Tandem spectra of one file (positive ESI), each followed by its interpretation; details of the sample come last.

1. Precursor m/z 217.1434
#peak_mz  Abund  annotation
71.0865  11  C5H11+
73.0658  3
83.0500  9  C5H7O+
87.0449  3
101.0240  2
101.0604  4  C5H9O2+
105.0705  5  C8H9+
111.0445  20  C6H7O2+
129.0552  100  C6H9O3+
130.0583  7
131.0859  2
159.1169  28
177.0185  3
187.1119  4
Assignment: Ion C11H21O4+, likely [M+H]+ of C11H20O4; structure open. RT = 499 s

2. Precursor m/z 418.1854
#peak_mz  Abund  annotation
73.0658  11  C4H9O+
115.0757  63  C6H11O2+
133.1017  37  C10H13+
154.0497  17  C7H8NO3+
157.1011  12  C12H13+
173.0968  17  C12H13O+
185.1329  37  C14H17+
187.1489  19  C14H19+
195.1174  16  C15H15+
211.1118  20  C15H15O+
213.1278  100  C15H17O+
214.1310  18
215.1438  17  C15H19O+
223.1118  13  C16H15O+
237.1275  12  C17H17O+
241.1224  97  C16H17O2+
242.1263  12
253.1219  13
255.1373  15
273.1487  32  C17H21O3+
283.1320  14
293.1534  16
308.1652  20  C20H22NO2+
323.1636  11
336.1597  64  C21H22NO3+
337.1635  18
338.1744  19  C18H26O6+•
354.1712  23  C21H24NO4+
364.1543  25  C22H22NO4+
366.1703  17
367.1735  13
382.1654  22  C22H24NO5+
384.1802  13
402.1915  21
403.1936  12
418.1856  56  C22H28NO7+ precursor
Assignment: Ion C22H28NO7+, likely [M+H]+ of C22H27NO7; structure open. RT = 507 s

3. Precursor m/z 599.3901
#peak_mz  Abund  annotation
114.0553  3
115.0758  3
132.0660  32  C5H10NO3+
150.0763  14  C5H12NO4+
159.1173  3
186.2218  2
199.1483  3
209.1327  8  C16H17+
213.1637  7  C16H21+
223.1478  2
227.1434  9  C16H19O+
227.1787  5
232.1182  7  C10H18NO5+
241.1948  2
255.1741  2
293.2265  2
319.2422  27  C24H31+
320.2458  7
337.2527  70
338.2560  19
360.2162  3
366.2787  5
394.2744  9
395.2774  3
468.3109  97  C29H42NO4+
469.3144  34
470.3164  5
486.3214  100  C29H44NO5+
487.3248  35
488.3279  5
504.3315  4
528.3318  13
529.3343  5
546.3420  7
547.3453  3
564.3535  4  C31H50NO8+
Assignment: Ion C31H55N2O9+, likely [M+NH4]+ of C31H51NO9; structure open. Likely class: Steroids and steroid derivatives. RT = 500 s.
Ranked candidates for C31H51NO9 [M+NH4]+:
- 6% CC(=O)OC1CCC2(C)C(C1)CC(O)C1C2CC(O)C2(C)C(C(C)CCC(=O)NCC(=O)OCC(O)CO)CCC12 (in silico)
- 5% CC(=O)OC1CC2CC(O)CCC2(C)C2CC(O)C3(C)C(C(C)CCC(=O)NCC(=O)OCC(O)CO)CCC3C12 (in silico)
- 89% none of these

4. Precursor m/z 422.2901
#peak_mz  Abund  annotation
165.0914  3
209.1328  2
213.1275  3
214.1312  2
227.1429  3
241.1224  4
242.1259  3
281.1900  3
293.1895  2
333.2218  11  C24H29O+
334.2250  3
335.2371  2
351.2320  47  C24H31O2+
352.2353  13
353.2458  5
369.2425  100  C24H33O3+
370.2458  29
371.2507  5
387.2530  17  C24H35O4+
388.2560  5
Assignment: Ion C24H40NO5+, likely [M+NH4]+ of C24H36O5; structure open. Likely class: Steroids and steroid derivatives. RT = 493 s.
Ranked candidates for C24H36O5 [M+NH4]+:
- 15% 3a-7,12-diketo-cholanic-acid, CC(CCC(=O)O)C1CCC2C3C(=O)CC4CC(O)CCC4(C)C3CC(=O)C12C
- 6% 3alpha,12alpha-Dihydroxy-6-oxo-5beta-chol-7-en-24-oic Acid, CC(CCC(=O)O)C1CCC2C3=CC(=O)C4CC(O)CCC4(C)C3CC(O)C21C
- 5% 6,7-diketolithocholic acid, CC(CCC(=O)O)C1CCC2C3C(=O)C(=O)C4CC(O)CCC4(C)C3CCC12C
- 74% none of these

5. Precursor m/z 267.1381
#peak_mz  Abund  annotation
81.0708  11  C6H9+
86.0972  5
93.0710  6  C7H9+
95.0865  7  C7H11+
105.0706  100  C8H9+
106.0738  7
107.0498  21  C7H7O+
109.0653  12  C7H9O+
111.0445  6  C6H7O2+
115.0758  5  C6H11O2+
120.0813  16
129.0551  23
131.0862  4  C10H11+
135.1173  5  C10H15+
136.0623  15
143.0858  7  C11H11+
149.1328  4
151.0391  13
155.0857  4  C12H11+
166.0865  7
179.0343  21
179.0863  11  C14H11+
181.1015  15  C14H13+
187.0760  12  C12H11O2+
193.1017  46  C15H13+
194.1051  8
195.1175  8  C15H15+
203.0229  7
221.1329  10  C17H17+
223.1485  42  C17H19+
225.1107  7
227.1395  9
239.1065  6  C16H15O2+
239.1435  8  C17H19O+
249.1281  12  C18H17O+
267.1388  20  C18H19O2+ precursor
Assignment: The ion is best explained as C18H19O2+. RT = 491 s

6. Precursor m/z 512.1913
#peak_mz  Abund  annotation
100.1126  7  C6H14N+
101.0604  13  C5H9O2+
117.0550  12  C5H9O3+
135.0809  100  C9H11O+
170.0450  6  C7H8NO4+
173.0966  7  C12H13O+
185.1329  6  C14H17+
211.1119  10  C15H15O+
213.1280  7  C15H17O+
216.0270  56  C8H8O7+•
235.1116  9  C17H15O+
239.1070  11  C16H15O2+
254.1024  21  C12H16NO5+
263.1064  25
267.1356  8
275.1430  12  C20H19O+
278.0628  10
290.1542  8  C20H20NO+
294.0583  9
300.1388  10  C21H18NO+
301.1437  6  C18H21O4+
302.1549  12  C21H20NO+
303.1361  7
318.1490  40  C21H20NO2+
319.1515  6
328.1328  10
336.1598  10  C21H22NO3+
337.1410  56
346.1440  24  C22H20NO3+
378.1694  6
418.1651  12  C25H24NO5+
435.2026  21
452.1664  19
454.1831  12
496.1928  10
510.2096  52
Assignment: Ion formula C27H30NO9+; adduct and structure open. Another ion of the same compound would help confirm this. RT = 501 s

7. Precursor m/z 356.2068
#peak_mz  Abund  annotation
81.0709  13  C6H9+
83.0500  40  C5H7O+
93.0707  23  C7H9+
105.0706  15  C8H9+
109.0653  20  C7H9O+
111.0810  23  C7H11O+
121.0652  13  C8H9O+
125.0600  30  C7H9O2+
127.0759  12  C7H11O2+
133.1017  11  C10H13+
135.0809  69  C9H11O+
139.0757  100  C8H11O2+
151.0392  35  C8H7O3+
153.0911  49  C9H13O2+
159.1171  12  C12H15+
161.0962  12  C11H13O+
163.0754  17  C10H11O2+
165.0912  68  C10H13O2+
167.0707  16  C9H11O3+
173.1326  13  C13H17+
175.1121  24  C12H15O+
187.1123  16  C13H15O+
189.1279  12  C13H17O+
201.1278  24
203.1070  31
215.1072  25
217.1227  19
229.1226  19  C15H17O2+
237.1121  37  C13H17O4+
247.1328  19  C15H19O3+
249.0913  32
289.1437  20  C17H21O4+
311.0551  41
311.0920  14
339.0494  17
339.0872  12
Assignment: Ion C18H30NO6+, likely [M+NH4]+ of C18H26O6; structure open. RT = 492 s

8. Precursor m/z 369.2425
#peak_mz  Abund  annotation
69.0345  18  C4H5O+
85.0658  4  C5H9O+
105.0705  11  C8H9+
127.0395  7  C6H7O3+
153.0186  8
157.1012  20  C12H13+
159.1171  4  C12H15+
169.1009  5  C13H13+
171.1172  5  C13H15+
175.1118  6  C12H15O+
197.1328  7  C15H17+
199.1487  6  C15H19+
209.1328  13  C16H17+
215.1438  5  C15H19O+
223.1477  5
225.1277  7  C16H17O+
227.1431  18  C16H19O+
241.1593  5  C17H21O+
243.1387  5  C16H19O2+
275.1798  9  C21H23+
281.1903  17  C20H25O+
293.1900  15  C21H25O+
315.2098  5
323.2364  6
325.0708  6
327.0499  7
327.0875  7
329.0294  80
333.2213  40  C24H29O+
334.2247  9
335.2381  4
351.2320  100  C24H31O2+
352.2350  27
353.0659  5
353.2458  10
369.2426  66  C24H33O3+ precursor
Assignment: Ion formula C24H33O3+; adduct and structure open. RT = 493 s

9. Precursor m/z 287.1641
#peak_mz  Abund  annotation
81.0708  4
95.0863  3
105.0705  8  C8H9+
115.0393  2
131.0859  3
143.0858  4
145.1014  2
155.0854  3
157.1013  3
169.1012  3
171.1170  3
175.0156  2
181.1013  5  C14H13+
183.1171  13  C14H15+
195.1172  5  C15H15+
197.1330  6  C15H17+
199.1122  3
199.1483  2
213.1278  6  C15H17O+
223.1483  11  C17H19+
224.1519  2
225.1638  100  C17H21+
226.1671  22
227.1067  3
241.1237  3
241.1586  40  C17H21O+
242.1618  9
243.1381  8  C16H19O2+
269.1535  38  C18H21O2+
270.1570  9
287.1650  7  C18H23O3+ precursor
Assignment: Ion formula C18H23O3+; adduct and structure open. RT = 499 s

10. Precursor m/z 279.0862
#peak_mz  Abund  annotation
135.0808  2
163.0390  13  C9H7O3+
163.0755  13  C10H11O2+
177.0185  38  C9H5O4+
178.0219  4
191.0342  45  C10H7O4+
191.0704  18  C11H11O3+
192.0375  6
192.0740  2
219.0654  100  C12H11O4+
220.0687  15
237.0756  4
Assignment: Ion C14H15O6+, likely [M+H]+ of C14H14O6; structure open. RT = 494 s

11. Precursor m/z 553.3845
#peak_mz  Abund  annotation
76.0403  22  C2H6NO2+
105.0706  14  C8H9+
106.0868  10  C4H12NO2+
115.0758  12  C6H11O2+
117.0551  70  C5H9O3+
135.0809  36  C9H11O+
158.0814  16  C7H12NO3+
173.0961  32  C12H13O+
209.1181  66  C12H17O3+
209.1339  13  C16H17+
210.1202  11
213.1640  13  C16H21+
227.1431  24  C16H19O+
319.2425  38
335.2374  46
336.2407  16
337.2526  88
338.2560  22
353.2472  15
410.2688  19  C23H38O6+•
412.2846  100  C23H40O6+•
413.2879  29
428.2809  16
436.1733  36
437.1781  11
464.3161  39  C30H42NO3+
465.3199  15
466.3296  13  C27H46O6+•
482.3268  46  C30H44NO4+
483.3298  17
484.3418  15
500.3373  49  C30H46NO5+
501.3402  18
518.3477  82  C30H48NO6+
519.3525  26
520.3608  14
Assignment: Ion C30H53N2O7+, likely [M+NH4]+ of C30H49NO7; structure open. Likely class: Steroids and steroid derivatives. RT = 500 s

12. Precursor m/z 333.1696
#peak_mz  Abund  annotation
69.0711  8  C5H9+
71.0865  9  C5H11+
73.0658  12  C4H9O+
81.0706  5  C6H9+
95.0863  5  C7H11+
101.0605  19  C5H9O2+
105.0706  10  C8H9+
107.0862  7  C8H11+
111.0447  8  C6H7O2+
113.0965  5  C7H13O+
115.0758  39  C6H11O2+
117.0550  11  C5H9O3+
121.1017  6  C9H13+
129.0551  11  C6H9O3+
129.0915  8  C7H13O2+
135.0815  6  C9H11O+
143.0703  5  C7H11O3+
163.0753  6  C10H11O2+
171.1016  9  C9H15O3+
195.1182  5  C15H15+
205.0497  5  C11H9O4+
213.1274  5  C15H17O+
225.1639  18  C17H21+
234.1487  9
241.1229  8  C16H17O2+
241.1588  31  C17H21O+
242.1619  8
255.1376  5
269.1537  100  C18H21O2+
270.1573  23
272.0808  10
287.1653  26  C18H23O3+
288.1679  8
289.0709  11
306.1487  7
315.1597  15  C19H23O4+
Assignment: Ion formula C19H25O5+; adduct and structure open. Likely class: Prenol lipids. RT = 501 s

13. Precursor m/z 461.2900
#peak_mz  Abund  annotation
101.0606  9  C5H9O2+
105.0705  7  C8H9+
115.0759  7  C6H11O2+
129.0548  6  C6H9O3+
135.0809  16  C9H11O+
151.0393  7  C8H7O3+
157.1012  9  C12H13+
159.1172  7  C12H15+
173.0961  7  C12H13O+
209.1172  22  C12H17O3+
209.1335  12  C16H17+
213.1282  6  C15H17O+
215.1432  8  C15H19O+
227.1432  13  C16H19O+
241.1230  10  C16H17O2+
241.1592  7  C17H21O+
245.1527  7
253.1218  6
271.0962  7
281.1913  7  C20H25O+
311.2005  7  C21H27O2+
315.2112  10  C24H27+
323.2373  9  C23H31O+
333.2218  49  C24H29O+
334.2252  13
335.2372  12  C24H31O+
351.2322  100  C24H31O2+
352.2352  28
353.0645  7
353.2477  30  C24H33O2+
369.2427  54  C24H33O3+
370.2457  15
425.2685  9  C27H37O4+
443.2794  19  C27H39O5+
444.2825  6
445.2910  8
Assignment: Ion formula C27H41O6+; adduct and structure open. Likely class: Steroids and steroid derivatives. RT = 491 s

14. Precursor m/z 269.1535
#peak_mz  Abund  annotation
71.0865  9  C5H11+
73.0658  9  C4H9O+
81.0708  10  C6H9+
83.0865  4  C6H11+
93.0707  6  C7H9+
95.0864  6  C7H11+
101.0605  20  C5H9O2+
105.0705  14  C8H9+
107.0859  4  C8H11+
111.0810  5  C7H11O+
129.0915  7  C7H13O2+
131.0864  6  C10H11+
136.0619  6
143.0858  6  C11H11+
145.1015  4  C11H13+
149.0601  4  C9H9O2+
155.0856  4  C12H11+
169.1017  5  C13H13+
171.1169  5  C13H15+
181.1016  10  C14H13+
183.1175  11  C14H15+
195.1171  8  C15H15+
197.1331  5  C15H17+
199.1122  6  C14H15O+
211.1121  6  C15H15O+
213.1277  5  C15H17O+
213.1632  7
223.1482  33  C17H19+
224.1517  7
225.1638  14  C17H21+
227.1063  6
241.1235  5  C16H17O2+
241.1587  42  C17H21O+
242.1619  8
251.1428  8
269.1537  100  C18H21O2+ precursor
Assignment: Ion formula C18H21O2+; adduct and structure open. RT = 502 s

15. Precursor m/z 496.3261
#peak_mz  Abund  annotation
83.0498  4
101.0607  6  C5H9O2+
129.0548  5  C6H9O3+
135.0810  25  C9H11O+
159.1169  10  C12H15+
187.1121  4  C13H15O+
209.1330  14  C16H17+
227.1434  6  C16H19O+
236.0530  14
245.1539  6  C16H21O2+
311.2011  8
315.2106  5
333.2215  38  C24H29O+
334.2265  13
335.2375  9  C24H31O+
351.2321  100  C24H31O2+
352.2352  29
353.2459  14
355.2629  4  C24H35O2+
369.2425  52  C24H33O3+
370.2457  11
371.2549  5
377.0645  6
387.2510  4
405.0535  10
425.2686  14  C27H37O4+
426.2720  5
427.2828  9
436.1721  23
437.1749  7
443.2791  45  C27H39O5+
444.2819  13
445.2946  31
454.1832  10
455.1848  5
461.2894  8  C27H41O6+
Assignment: Ion C27H46NO7+, likely [M+NH4]+ of C27H42O7; structure open. Likely class: Steroids and steroid derivatives. RT = 496 s

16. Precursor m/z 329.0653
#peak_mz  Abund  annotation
67.0553  3  C5H7+
69.0708  3
71.0865  4
73.0657  4
81.0708  3
95.0862  4
99.0812  3
101.0606  5
105.0706  13
107.0860  3
109.1018  3
111.0444  4  C6H7O2+
113.0601  3
115.0758  11
117.0552  3
121.0652  9
135.1170  6
139.1123  3
151.0390  4  C8H7O3+
175.0160  4
213.1277  3
231.0623  4
255.0650  3
259.0602  25  C14H11O5+
260.0633  4
265.0342  4  C12H9O7+
273.0754  5
283.0603  36  C16H11O5+
284.0630  6
285.0759  3  C16H13O5+
287.0553  24  C15H11O6+
301.0709  25  C16H13O6+
302.0737  5
311.0551  49  C17H11O6+
312.0586  12
329.0658  100  C17H13O7+ precursor
Assignment: Ion C17H13O7+, likely [M+H]+ of C17H12O7; structure open. RT = 498 s.
Ranked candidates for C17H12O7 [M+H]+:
- 13% Aflatoxin Q1, COc1cc2c(c3oc(=O)c4c(c13)C(O)CC4=O)C1C=COC1O2
- 7% Aflatoxin M1, COc1cc2c(c3oc(=O)c4c(c13)CCC4=O)C1(O)C=COC1O2
- 80% none of these

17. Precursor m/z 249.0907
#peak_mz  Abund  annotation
91.0550  2
105.0342  100  C7H5O+
105.0705  17
106.0375  8
115.0547  3
121.0289  3
129.0551  2
143.0493  7  C10H7O+
161.0597  3
163.0755  3
191.0343  2
193.1015  4  C15H13+
203.0860  2
221.0963  14  C16H13O+
222.0995  3
233.0811  4
249.0911  8  C17H13O2+ precursor
Assignment: Ion formula C17H13O2+; adduct and structure open. RT = 497 s

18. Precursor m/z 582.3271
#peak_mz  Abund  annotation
57.0346  11  C3H5O+
73.0658  9  C4H9O+
75.0450  8  C3H7O2+
101.0606  6  C5H9O2+
115.0762  7  C6H11O2+
117.0551  81  C5H9O3+
118.0585  5
135.0809  95  C9H11O+
136.0843  11
151.0390  7  C8H7O3+
161.0962  11  C11H13O+
173.0962  55  C12H13O+
174.0992  7
191.0916  8  C8H15O5+
191.1072  33  C12H15O2+
207.1026  6  C12H15O3+
209.1176  100  C12H17O3+
210.1209  14
227.0841  13
229.0806  5
241.1227  7  C16H17O2+
263.1640  18  C16H23O3+
281.1750  46  C16H25O4+
282.1785  11
307.1549  19  C17H23O5+
308.1595  5
319.2419  7  C24H31+
325.1649  27  C17H25O6+
335.2370  6
337.2526  18  C24H33O+
412.2849  10  C26H38NO3+
466.3322  18  C27H46O6+•
474.2650  7
484.3426  17  C27H48O7+•
502.3516  6
520.3652  8
Assignment: Ion C30H48NO10+, likely [M+NH4]+ of C30H44O10; structure open. Likely class: Benzene and substituted derivatives. RT = 489 s

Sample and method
Sample origin: Fusarium fujikuroi
Instrument: Q Exactive
This injection: medium: low-nitrogen ICI medium (6 mM NH4NO3); material: culture extract; treatment: conditioned medium of R. solanacearum ΔrmyA mutant (no ralsolamycin)
Data set: Fusarium
Keywords: Co-Culture 10% ICI 100% ICI
